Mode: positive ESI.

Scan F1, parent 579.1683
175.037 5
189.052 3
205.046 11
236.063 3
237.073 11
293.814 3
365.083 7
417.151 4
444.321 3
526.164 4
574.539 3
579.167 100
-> Ion C25H32NaO14+, likely [M+Na]+ of C25H32O14; structure open. Eluted at 2.4 min.
Structure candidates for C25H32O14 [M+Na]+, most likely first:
COc1cc(C(O)C(O)CO)ccc1OC1OC(COC(=O)c2cc(OC)c(O)c(OC)c2)C(O)C(O)C1O (in silico) (0.15)
COc1cc(C(=O)OCC2OC(Oc3c(OC)cc(C(O)CO)cc3OC)C(O)C(O)C2O)cc(OC)c1O (in silico) (0.03)
other (0.82)
Peaks:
175.037 C8H8NaO3+
189.052 C9H10NaO3+
205.046 C9H10NaO4+
237.073 C10H14NaO5+
417.151 C20H26NaO8+ (C5H6O6 lost)
579.167 C25H32NaO14+ (precursor)

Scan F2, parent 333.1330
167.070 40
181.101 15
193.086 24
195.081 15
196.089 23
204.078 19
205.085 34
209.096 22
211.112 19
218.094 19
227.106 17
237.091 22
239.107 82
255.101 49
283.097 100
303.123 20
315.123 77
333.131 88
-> Unassigned. Eluted at 2.4 min.

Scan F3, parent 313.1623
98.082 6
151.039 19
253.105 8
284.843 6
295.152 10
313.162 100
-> The ion is C14H26NaO6+. Eluted at 1.0 min.
Peaks:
151.039 C8H7O3+ (C6H19NaO3 lost)
253.105 C11H18NaO5+ (C3H8O lost)
295.152 C14H24NaO5+ (H2O lost)
313.162 C14H26NaO6+ (precursor)

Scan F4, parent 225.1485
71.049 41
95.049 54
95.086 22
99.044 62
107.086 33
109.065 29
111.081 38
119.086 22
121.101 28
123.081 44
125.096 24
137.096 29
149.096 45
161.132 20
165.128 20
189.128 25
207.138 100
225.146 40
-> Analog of Dihydroactinidiolide (CC1(C)CCCC2(C)OC(=O)C=C12); mass difference +44.0262, +C2H4O. 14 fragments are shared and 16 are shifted. Formula C13H20O3, [M+H]+. The formula is firmer than the structure. Eluted at 2.5 min.
Peaks:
95.049 C6H7O+ (C7H14O2 lost)
95.086 C7H11+ (C6H10O3 lost)
99.044 C5H7O2+ (C8H14O lost)
107.086 C8H11+ (C5H10O3 lost)
109.065 C7H9O+ (C6H12O2 lost)
111.081 C7H11O+ (C6H10O2 lost)
119.086 C9H11+ (C4H10O3 lost)
121.101 C9H13+ (C4H8O3 lost)
123.081 C8H11O+ (C5H10O2 lost)
125.096 C8H13O+ (C5H8O2 lost)
137.096 C9H13O+ (C4H8O2 lost)
149.096 C10H13O+ (C3H8O2 lost)
165.128 C11H17O+ (C2H4O2 lost)
189.128 C13H17O+ (2 H2O lost)
207.138 C13H19O2+ (H2O lost)

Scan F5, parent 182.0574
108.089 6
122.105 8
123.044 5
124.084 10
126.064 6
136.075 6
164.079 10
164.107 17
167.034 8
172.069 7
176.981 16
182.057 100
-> Unassigned. Eluted at 2.0 min.

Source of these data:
Species: Homo sapiens
Mass spectrometer: Q Exactive
Preparation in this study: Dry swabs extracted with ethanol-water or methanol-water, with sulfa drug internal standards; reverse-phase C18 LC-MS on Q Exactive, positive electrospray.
Clinical group: Staphylococcus aureus device infection
Treatment: bacteriophage therapy with antibiotics
Material: saliva swab
Method: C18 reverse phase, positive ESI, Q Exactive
Time: day 9
Extract: methanol-water (4:1)
Study: Bacteriophage
